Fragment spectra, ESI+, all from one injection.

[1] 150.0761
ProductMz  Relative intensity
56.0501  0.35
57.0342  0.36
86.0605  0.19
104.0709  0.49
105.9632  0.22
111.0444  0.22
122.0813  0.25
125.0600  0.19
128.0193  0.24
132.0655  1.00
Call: Likely formula C5H11NO4 ([M+H]+, ion C5H12NO4+). Retention 0.7 min.
Annotated peaks: 56.0501 = C3H6N+ (loss of C2H6O4); 57.0342 = C3H5O+ (loss of C2H7NO3); 86.0605 = C4H8NO+ (loss of CH2O2 + H2O); 104.0709 = C4H10NO2+ (loss of CH2O2); 122.0813 = C4H12NO3+ (loss of CO); 132.0655 = C5H10NO3+ (loss of H2O)

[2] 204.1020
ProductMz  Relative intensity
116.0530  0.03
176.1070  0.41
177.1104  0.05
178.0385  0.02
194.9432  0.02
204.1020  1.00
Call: Ion formula C12H14NO2+; adduct and structure open. Retention 0.8 min.
Annotated peaks: 176.1070 = C11H14NO+ (loss of CO); 204.1020 = C12H14NO2+ (precursor)

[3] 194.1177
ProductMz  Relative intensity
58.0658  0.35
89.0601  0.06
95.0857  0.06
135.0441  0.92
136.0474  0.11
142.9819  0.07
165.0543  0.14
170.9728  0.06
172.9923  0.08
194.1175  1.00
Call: Likely formula C11H15NO2 ([M+H]+, ion C11H16NO2+). Retention 0.8 min.
Chance of each structure for C11H15NO2 [M+H]+: Butyl 4-aminobenzoate, CCCCOC(=O)c1ccc(N)cc1 0.25; 4-(propylaminomethyl)benzoic acid, CCCNCc1ccc(C(=O)O)cc1 0.03; CNC(C)Cc1cccc(C(=O)O)c1 (in silico) 0.03; not listed 0.69
Annotated peaks: 58.0658 = C3H8N+ (loss of C8H8O2); 95.0857 = C7H11+ (loss of C4H5NO2); 135.0441 = C8H7O2+ (loss of C3H9N); 194.1175 = C11H16NO2+ (precursor)

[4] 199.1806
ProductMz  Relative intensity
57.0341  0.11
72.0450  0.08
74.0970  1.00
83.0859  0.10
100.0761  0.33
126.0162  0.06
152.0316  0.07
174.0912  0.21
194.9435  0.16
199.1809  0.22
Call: Likely formula C11H22N2O ([M+H]+, ion C11H23N2O+). Retention 0.9 min.
Chance of each structure for C11H22N2O [M+H]+: 3-cyclohexyl-1,1-diethylurea, CCN(CC)C(=O)NC1CCCCC1 0.45; not listed 0.55
Annotated peaks: 57.0341 = C3H5O+ (loss of C8H18N2); 72.0450 = C3H6NO+ (loss of C8H17N); 74.0970 = C4H12N+ (loss of C7H11NO); 83.0859 = C6H11+ (loss of C5H12N2O); 100.0761 = C5H10NO+ (loss of C6H13N); 199.1809 = C11H23N2O+ (precursor)

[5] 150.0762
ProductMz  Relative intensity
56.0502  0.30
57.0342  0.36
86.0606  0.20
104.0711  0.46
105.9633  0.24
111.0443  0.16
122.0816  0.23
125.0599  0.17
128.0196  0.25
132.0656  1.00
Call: Likely formula C5H11NO4 ([M+H]+, ion C5H12NO4+). Retention 0.9 min.
Annotated peaks: 56.0502 = C3H6N+ (loss of C2H6O4); 57.0342 = C3H5O+ (loss of C2H7NO3); 86.0606 = C4H8NO+ (loss of CH2O2 + H2O); 104.0711 = C4H10NO2+ (loss of CH2O2); 122.0816 = C4H12NO3+ (loss of CO); 132.0656 = C5H10NO3+ (loss of H2O)

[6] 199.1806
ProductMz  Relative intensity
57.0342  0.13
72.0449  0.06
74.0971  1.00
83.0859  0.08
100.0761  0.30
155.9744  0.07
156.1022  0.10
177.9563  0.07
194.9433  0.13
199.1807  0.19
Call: Likely formula C11H22N2O ([M+H]+, ion C11H23N2O+). Retention 0.9 min.
Chance of each structure for C11H22N2O [M+H]+: 3-cyclohexyl-1,1-diethylurea, CCN(CC)C(=O)NC1CCCCC1 0.45; not listed 0.55
Annotated peaks: 57.0342 = C3H5O+ (loss of C8H18N2); 72.0449 = C3H6NO+ (loss of C8H17N); 74.0971 = C4H12N+ (loss of C7H11NO); 83.0859 = C6H11+ (loss of C5H12N2O); 100.0761 = C5H10NO+ (loss of C6H13N); 199.1807 = C11H23N2O+ (precursor)

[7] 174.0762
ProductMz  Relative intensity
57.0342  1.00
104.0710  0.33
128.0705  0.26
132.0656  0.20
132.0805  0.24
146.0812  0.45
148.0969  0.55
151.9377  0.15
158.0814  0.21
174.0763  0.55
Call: Ion formula C7H12NO4+; adduct and structure open. Retention 1.0 min.
Annotated peaks: 57.0342 = C3H5O+ (loss of C4H7NO3); 104.0710 = C4H10NO2+ (loss of C3H2O2); 128.0705 = C6H10NO2+ (loss of CH2O2); 132.0656 = C5H10NO3+ (loss of C2H2O); 146.0812 = C6H12NO3+ (loss of CO); 174.0763 = C7H12NO4+ (precursor)

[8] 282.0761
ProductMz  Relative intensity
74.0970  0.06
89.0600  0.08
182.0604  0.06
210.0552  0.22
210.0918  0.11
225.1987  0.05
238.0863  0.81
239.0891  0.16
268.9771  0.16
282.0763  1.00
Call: Ion formula C16H12NO4+; adduct and structure open. Retention 1.0 min.
Annotated peaks: 182.0604 = C12H8NO+ (loss of C4H4O3); 210.0552 = C13H8NO2+ (loss of C3H4O2); 210.0918 = C14H12NO+ (loss of C2O3); 238.0863 = C15H12NO2+ (loss of CO2); 282.0763 = C16H12NO4+ (precursor)

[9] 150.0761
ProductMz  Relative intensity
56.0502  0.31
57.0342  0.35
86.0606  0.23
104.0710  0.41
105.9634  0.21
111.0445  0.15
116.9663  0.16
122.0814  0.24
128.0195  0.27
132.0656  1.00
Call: Likely formula C5H11NO4 ([M+H]+, ion C5H12NO4+). Retention 1.0 min.
Annotated peaks: 56.0502 = C3H6N+ (loss of C2H6O4); 57.0342 = C3H5O+ (loss of C2H7NO3); 86.0606 = C4H8NO+ (loss of CH2O2 + H2O); 104.0710 = C4H10NO2+ (loss of CH2O2); 122.0814 = C4H12NO3+ (loss of CO); 132.0656 = C5H10NO3+ (loss of H2O)

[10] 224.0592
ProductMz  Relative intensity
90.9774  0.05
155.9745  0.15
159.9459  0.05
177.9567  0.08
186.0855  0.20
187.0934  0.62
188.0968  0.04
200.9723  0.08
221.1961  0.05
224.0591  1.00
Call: Unknown. Retention 1.0 min.

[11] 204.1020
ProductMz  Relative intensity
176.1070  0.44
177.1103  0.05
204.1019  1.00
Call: Ion formula C12H14NO2+; adduct and structure open. Retention 1.0 min.
Annotated peaks: 176.1070 = C11H14NO+ (loss of CO); 204.1019 = C12H14NO2+ (precursor)

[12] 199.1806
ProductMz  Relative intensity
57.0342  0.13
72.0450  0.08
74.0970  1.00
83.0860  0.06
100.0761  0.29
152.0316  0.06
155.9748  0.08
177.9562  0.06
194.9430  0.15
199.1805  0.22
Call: Likely formula C11H22N2O ([M+H]+, ion C11H23N2O+). Retention 1.0 min.
Chance of each structure for C11H22N2O [M+H]+: 3-cyclohexyl-1,1-diethylurea, CCN(CC)C(=O)NC1CCCCC1 0.45; not listed 0.55
Annotated peaks: 57.0342 = C3H5O+ (loss of C8H18N2); 72.0450 = C3H6NO+ (loss of C8H17N); 74.0970 = C4H12N+ (loss of C7H11NO); 83.0860 = C6H11+ (loss of C5H12N2O); 100.0761 = C5H10NO+ (loss of C6H13N); 199.1805 = C11H23N2O+ (precursor)

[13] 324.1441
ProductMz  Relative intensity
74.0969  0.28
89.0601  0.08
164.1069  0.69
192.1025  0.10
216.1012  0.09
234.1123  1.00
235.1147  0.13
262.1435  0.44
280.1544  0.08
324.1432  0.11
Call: Tentative composition C16H22NO6+. Retention 1.0 min.
Annotated peaks: 74.0969 = C4H12N+; 89.0601 = C4H9O2+; 164.1069 = C10H14NO+ (loss of C6H8O5); 192.1025 = C11H14NO2+ (loss of C5H8O4); 234.1123 = C13H16NO3+ (loss of C3H6O3); 262.1435 = C15H20NO3+ (loss of CH2O3); 280.1544 = C15H22NO4+ (loss of CO2); 324.1432 = C16H22NO6+ (precursor)

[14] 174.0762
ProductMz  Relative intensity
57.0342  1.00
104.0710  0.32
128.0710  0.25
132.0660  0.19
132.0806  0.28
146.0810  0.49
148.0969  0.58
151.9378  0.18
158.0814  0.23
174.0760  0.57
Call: Ion formula C7H12NO4+; adduct and structure open. Retention 1.1 min.
Annotated peaks: 57.0342 = C3H5O+ (loss of C4H7NO3); 104.0710 = C4H10NO2+ (loss of C3H2O2); 128.0710 = C6H10NO2+ (loss of CH2O2); 132.0660 = C5H10NO3+ (loss of C2H2O); 146.0810 = C6H12NO3+ (loss of CO); 174.0760 = C7H12NO4+ (precursor)

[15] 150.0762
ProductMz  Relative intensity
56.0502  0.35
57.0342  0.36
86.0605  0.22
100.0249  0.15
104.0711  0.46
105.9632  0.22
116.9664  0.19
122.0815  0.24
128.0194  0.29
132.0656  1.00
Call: Likely formula C5H11NO4 ([M+H]+, ion C5H12NO4+). Retention 1.1 min.
Annotated peaks: 56.0502 = C3H6N+ (loss of C2H6O4); 57.0342 = C3H5O+ (loss of C2H7NO3); 86.0605 = C4H8NO+ (loss of CH2O2 + H2O); 104.0711 = C4H10NO2+ (loss of CH2O2); 122.0815 = C4H12NO3+ (loss of CO); 132.0656 = C5H10NO3+ (loss of H2O)

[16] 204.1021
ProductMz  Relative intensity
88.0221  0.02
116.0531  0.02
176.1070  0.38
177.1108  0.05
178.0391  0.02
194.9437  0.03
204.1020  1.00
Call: Ion formula C12H14NO2+; adduct and structure open. Retention 1.1 min.
Annotated peaks: 176.1070 = C11H14NO+ (loss of CO); 204.1020 = C12H14NO2+ (precursor)

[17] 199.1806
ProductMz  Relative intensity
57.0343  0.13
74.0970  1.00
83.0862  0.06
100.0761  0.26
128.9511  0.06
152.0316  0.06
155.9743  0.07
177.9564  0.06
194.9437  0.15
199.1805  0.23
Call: Likely formula C11H22N2O ([M+H]+, ion C11H23N2O+). Retention 1.1 min.
Chance of each structure for C11H22N2O [M+H]+: 3-cyclohexyl-1,1-diethylurea, CCN(CC)C(=O)NC1CCCCC1 0.45; not listed 0.55
Annotated peaks: 57.0343 = C3H5O+ (loss of C8H18N2); 74.0970 = C4H12N+ (loss of C7H11NO); 83.0862 = C6H11+ (loss of C5H12N2O); 100.0761 = C5H10NO+ (loss of C6H13N); 199.1805 = C11H23N2O+ (precursor)

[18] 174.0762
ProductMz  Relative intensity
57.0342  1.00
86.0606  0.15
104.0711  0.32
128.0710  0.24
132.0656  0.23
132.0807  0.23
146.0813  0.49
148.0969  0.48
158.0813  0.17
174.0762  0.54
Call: Ion formula C7H12NO4+; adduct and structure open. Retention 1.1 min.
Annotated peaks: 57.0342 = C3H5O+ (loss of C4H7NO3); 86.0606 = C4H8NO+ (loss of C3H4O3); 104.0711 = C4H10NO2+ (loss of C3H2O2); 128.0710 = C6H10NO2+ (loss of CH2O2); 132.0656 = C5H10NO3+ (loss of C2H2O); 146.0813 = C6H12NO3+ (loss of CO); 174.0762 = C7H12NO4+ (precursor)

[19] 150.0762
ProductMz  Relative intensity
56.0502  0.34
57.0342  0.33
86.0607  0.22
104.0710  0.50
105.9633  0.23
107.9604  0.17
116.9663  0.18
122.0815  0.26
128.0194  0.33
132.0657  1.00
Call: Likely formula C5H11NO4 ([M+H]+, ion C5H12NO4+). Retention 1.2 min.
Annotated peaks: 56.0502 = C3H6N+ (loss of C2H6O4); 57.0342 = C3H5O+ (loss of C2H7NO3); 86.0607 = C4H8NO+ (loss of CH2O2 + H2O); 104.0710 = C4H10NO2+ (loss of CH2O2); 122.0815 = C4H12NO3+ (loss of CO); 132.0657 = C5H10NO3+ (loss of H2O)

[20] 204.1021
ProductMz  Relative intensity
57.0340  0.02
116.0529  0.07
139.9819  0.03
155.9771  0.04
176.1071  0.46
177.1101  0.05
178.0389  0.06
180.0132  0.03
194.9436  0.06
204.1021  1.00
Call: Ion formula C12H14NO2+; adduct and structure open. Retention 1.2 min.
Annotated peaks: 57.0340 = C3H5O+ (loss of C9H9NO); 176.1071 = C11H14NO+ (loss of CO); 204.1021 = C12H14NO2+ (precursor)

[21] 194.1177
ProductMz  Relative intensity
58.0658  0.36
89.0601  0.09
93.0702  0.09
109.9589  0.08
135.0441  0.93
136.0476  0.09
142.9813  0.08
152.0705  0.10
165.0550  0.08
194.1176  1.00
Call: Likely formula C11H15NO2 ([M+H]+, ion C11H16NO2+). Retention 1.2 min.
Annotated peaks: 58.0658 = C3H8N+ (loss of C8H8O2); 93.0702 = C7H9+ (loss of C4H7NO2); 135.0441 = C8H7O2+ (loss of C3H9N); 152.0705 = C8H10NO2+ (loss of C3H6); 194.1176 = C11H16NO2+ (precursor)

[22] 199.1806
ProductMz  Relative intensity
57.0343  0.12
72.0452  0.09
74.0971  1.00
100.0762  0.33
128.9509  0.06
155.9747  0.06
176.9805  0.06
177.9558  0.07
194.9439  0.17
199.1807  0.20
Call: Likely formula C11H22N2O ([M+H]+, ion C11H23N2O+). Retention 1.2 min.
Chance of each structure for C11H22N2O [M+H]+: 3-cyclohexyl-1,1-diethylurea, CCN(CC)C(=O)NC1CCCCC1 0.45; not listed 0.55
Annotated peaks: 57.0343 = C3H5O+ (loss of C8H18N2); 72.0452 = C3H6NO+ (loss of C8H17N); 74.0971 = C4H12N+ (loss of C7H11NO); 100.0762 = C5H10NO+ (loss of C6H13N); 199.1807 = C11H23N2O+ (precursor)

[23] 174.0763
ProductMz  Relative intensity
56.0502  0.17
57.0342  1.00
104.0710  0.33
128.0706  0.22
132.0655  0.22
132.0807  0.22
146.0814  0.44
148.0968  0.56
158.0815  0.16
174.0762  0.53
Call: Ion formula C7H12NO4+; adduct and structure open. Retention 1.2 min.
Annotated peaks: 56.0502 = C3H6N+ (loss of C4H6O4); 57.0342 = C3H5O+ (loss of C4H7NO3); 104.0710 = C4H10NO2+ (loss of C3H2O2); 128.0706 = C6H10NO2+ (loss of CH2O2); 132.0655 = C5H10NO3+ (loss of C2H2O); 146.0814 = C6H12NO3+ (loss of CO); 174.0762 = C7H12NO4+ (precursor)

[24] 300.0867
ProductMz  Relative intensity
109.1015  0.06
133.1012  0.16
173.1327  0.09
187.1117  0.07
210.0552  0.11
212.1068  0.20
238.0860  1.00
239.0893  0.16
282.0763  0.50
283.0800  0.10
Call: Likely formula C16H13NO5 ([M+H]+, ion C16H14NO5+). Retention 1.2 min.
Annotated peaks: 210.0552 = C13H8NO2+ (loss of C3H6O3); 212.1068 = C14H14NO+ (loss of C2O4); 238.0860 = C15H12NO2+ (loss of CH2O3); 282.0763 = C16H12NO4+ (loss of H2O)

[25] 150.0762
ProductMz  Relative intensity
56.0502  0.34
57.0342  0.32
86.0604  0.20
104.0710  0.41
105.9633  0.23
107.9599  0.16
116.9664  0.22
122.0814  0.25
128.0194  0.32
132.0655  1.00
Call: Likely formula C5H11NO4 ([M+H]+, ion C5H12NO4+). Retention 1.3 min.
Annotated peaks: 56.0502 = C3H6N+ (loss of C2H6O4); 57.0342 = C3H5O+ (loss of C2H7NO3); 86.0604 = C4H8NO+ (loss of CH2O2 + H2O); 104.0710 = C4H10NO2+ (loss of CH2O2); 122.0814 = C4H12NO3+ (loss of CO); 132.0655 = C5H10NO3+ (loss of H2O)

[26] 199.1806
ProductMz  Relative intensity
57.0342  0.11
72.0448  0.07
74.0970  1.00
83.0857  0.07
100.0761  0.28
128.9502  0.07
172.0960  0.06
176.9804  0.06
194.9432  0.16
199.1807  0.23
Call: Likely formula C11H22N2O ([M+H]+, ion C11H23N2O+). Retention 1.3 min.
Chance of each structure for C11H22N2O [M+H]+: 3-cyclohexyl-1,1-diethylurea, CCN(CC)C(=O)NC1CCCCC1 0.45; not listed 0.55
Annotated peaks: 57.0342 = C3H5O+ (loss of C8H18N2); 72.0448 = C3H6NO+ (loss of C8H17N); 74.0970 = C4H12N+ (loss of C7H11NO); 83.0857 = C6H11+ (loss of C5H12N2O); 100.0761 = C5H10NO+ (loss of C6H13N); 199.1807 = C11H23N2O+ (precursor)

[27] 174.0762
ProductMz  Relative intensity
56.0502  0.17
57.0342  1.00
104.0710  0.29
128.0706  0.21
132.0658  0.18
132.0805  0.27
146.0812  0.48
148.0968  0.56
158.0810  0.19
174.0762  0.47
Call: Ion formula C7H12NO4+; adduct and structure open. Retention 1.3 min.
Annotated peaks: 56.0502 = C3H6N+ (loss of C4H6O4); 57.0342 = C3H5O+ (loss of C4H7NO3); 104.0710 = C4H10NO2+ (loss of C3H2O2); 128.0706 = C6H10NO2+ (loss of CH2O2); 132.0658 = C5H10NO3+ (loss of C2H2O); 146.0812 = C6H12NO3+ (loss of CO); 174.0762 = C7H12NO4+ (precursor)

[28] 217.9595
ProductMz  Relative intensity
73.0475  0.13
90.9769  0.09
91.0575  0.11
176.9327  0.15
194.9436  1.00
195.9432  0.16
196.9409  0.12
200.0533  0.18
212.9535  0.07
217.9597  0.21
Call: No annotation. Retention 1.3 min.

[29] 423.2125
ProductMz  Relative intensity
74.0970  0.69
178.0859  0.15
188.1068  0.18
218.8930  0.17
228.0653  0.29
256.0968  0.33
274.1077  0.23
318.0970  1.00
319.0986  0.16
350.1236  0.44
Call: Not annotated. Retention 1.3 min.

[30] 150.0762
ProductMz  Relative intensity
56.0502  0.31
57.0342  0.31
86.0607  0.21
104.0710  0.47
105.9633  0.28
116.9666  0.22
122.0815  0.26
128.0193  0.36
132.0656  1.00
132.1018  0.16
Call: Likely formula C5H11NO4 ([M+H]+, ion C5H12NO4+). Retention 1.4 min.
Annotated peaks: 56.0502 = C3H6N+ (loss of C2H6O4); 57.0342 = C3H5O+ (loss of C2H7NO3); 86.0607 = C4H8NO+ (loss of CH2O2 + H2O); 104.0710 = C4H10NO2+ (loss of CH2O2); 122.0815 = C4H12NO3+ (loss of CO); 132.0656 = C5H10NO3+ (loss of H2O)

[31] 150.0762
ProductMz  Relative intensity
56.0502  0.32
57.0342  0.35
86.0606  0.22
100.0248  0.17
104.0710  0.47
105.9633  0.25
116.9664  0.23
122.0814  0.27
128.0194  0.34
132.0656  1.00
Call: Likely formula C5H11NO4 ([M+H]+, ion C5H12NO4+). Retention 1.4 min.
Annotated peaks: 56.0502 = C3H6N+ (loss of C2H6O4); 57.0342 = C3H5O+ (loss of C2H7NO3); 86.0606 = C4H8NO+ (loss of CH2O2 + H2O); 104.0710 = C4H10NO2+ (loss of CH2O2); 122.0814 = C4H12NO3+ (loss of CO); 132.0656 = C5H10NO3+ (loss of H2O)

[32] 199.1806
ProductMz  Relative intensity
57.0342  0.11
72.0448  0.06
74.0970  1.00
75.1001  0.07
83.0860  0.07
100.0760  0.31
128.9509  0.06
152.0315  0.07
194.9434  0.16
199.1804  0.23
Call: Likely formula C11H22N2O ([M+H]+, ion C11H23N2O+). Retention 1.5 min.
Chance of each structure for C11H22N2O [M+H]+: 3-cyclohexyl-1,1-diethylurea, CCN(CC)C(=O)NC1CCCCC1 0.45; not listed 0.55
Annotated peaks: 57.0342 = C3H5O+ (loss of C8H18N2); 72.0448 = C3H6NO+ (loss of C8H17N); 74.0970 = C4H12N+ (loss of C7H11NO); 83.0860 = C6H11+ (loss of C5H12N2O); 100.0760 = C5H10NO+ (loss of C6H13N); 199.1804 = C11H23N2O+ (precursor)

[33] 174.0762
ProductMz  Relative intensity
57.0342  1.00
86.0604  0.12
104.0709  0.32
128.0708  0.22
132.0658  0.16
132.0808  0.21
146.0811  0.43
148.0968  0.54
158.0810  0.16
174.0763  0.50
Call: Ion formula C7H12NO4+; adduct and structure open. Retention 1.5 min.
Annotated peaks: 57.0342 = C3H5O+ (loss of C4H7NO3); 86.0604 = C4H8NO+ (loss of C3H4O3); 104.0709 = C4H10NO2+ (loss of C3H2O2); 128.0708 = C6H10NO2+ (loss of CH2O2); 132.0658 = C5H10NO3+ (loss of C2H2O); 146.0811 = C6H12NO3+ (loss of CO); 174.0763 = C7H12NO4+ (precursor)

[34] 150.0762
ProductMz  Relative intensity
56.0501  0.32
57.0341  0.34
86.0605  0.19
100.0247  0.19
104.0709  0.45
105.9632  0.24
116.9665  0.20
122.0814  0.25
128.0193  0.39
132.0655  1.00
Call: Likely formula C5H11NO4 ([M+H]+, ion C5H12NO4+). Retention 1.5 min.
Annotated peaks: 56.0501 = C3H6N+ (loss of C2H6O4); 57.0341 = C3H5O+ (loss of C2H7NO3); 86.0605 = C4H8NO+ (loss of CH2O2 + H2O); 104.0709 = C4H10NO2+ (loss of CH2O2); 122.0814 = C4H12NO3+ (loss of CO); 132.0655 = C5H10NO3+ (loss of H2O)

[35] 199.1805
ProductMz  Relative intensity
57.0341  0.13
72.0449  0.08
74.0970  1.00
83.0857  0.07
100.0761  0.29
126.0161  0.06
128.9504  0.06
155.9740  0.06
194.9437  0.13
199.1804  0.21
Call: Likely formula C11H22N2O ([M+H]+, ion C11H23N2O+). Likely class: Organic carbonic acids and derivatives. Retention 1.6 min.
Chance of each structure for C11H22N2O [M+H]+: 3-cyclohexyl-1,1-diethylurea, CCN(CC)C(=O)NC1CCCCC1 0.45; not listed 0.55
Annotated peaks: 57.0341 = C3H5O+ (loss of C8H18N2); 72.0449 = C3H6NO+ (loss of C8H17N); 74.0970 = C4H12N+ (loss of C7H11NO); 83.0857 = C6H11+ (loss of C5H12N2O); 100.0761 = C5H10NO+ (loss of C6H13N); 199.1804 = C11H23N2O+ (precursor)

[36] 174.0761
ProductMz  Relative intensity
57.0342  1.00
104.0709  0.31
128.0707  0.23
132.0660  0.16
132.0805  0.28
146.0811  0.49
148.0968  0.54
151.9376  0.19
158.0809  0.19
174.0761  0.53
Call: Ion formula C7H12NO4+; adduct and structure open. Retention 1.6 min.
Annotated peaks: 57.0342 = C3H5O+ (loss of C4H7NO3); 104.0709 = C4H10NO2+ (loss of C3H2O2); 128.0707 = C6H10NO2+ (loss of CH2O2); 132.0660 = C5H10NO3+ (loss of C2H2O); 146.0811 = C6H12NO3+ (loss of CO); 174.0761 = C7H12NO4+ (precursor)

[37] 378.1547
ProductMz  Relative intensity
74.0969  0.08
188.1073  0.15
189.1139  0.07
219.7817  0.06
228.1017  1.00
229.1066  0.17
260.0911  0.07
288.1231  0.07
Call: No annotation. Retention 1.6 min.

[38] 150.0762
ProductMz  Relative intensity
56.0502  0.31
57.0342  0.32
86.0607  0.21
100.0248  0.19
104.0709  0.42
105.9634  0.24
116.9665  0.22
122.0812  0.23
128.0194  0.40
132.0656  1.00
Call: Likely formula C5H11NO4 ([M+H]+, ion C5H12NO4+). Retention 1.6 min.
Annotated peaks: 56.0502 = C3H6N+ (loss of C2H6O4); 57.0342 = C3H5O+ (loss of C2H7NO3); 86.0607 = C4H8NO+ (loss of CH2O2 + H2O); 104.0709 = C4H10NO2+ (loss of CH2O2); 122.0812 = C4H12NO3+ (loss of CO); 132.0656 = C5H10NO3+ (loss of H2O)

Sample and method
Instrument: Q Exactive HF
Preparation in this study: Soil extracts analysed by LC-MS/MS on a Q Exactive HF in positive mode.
Run type: pooled QC
Data set: Tuebingen Forest Soil Meta-Metabolome
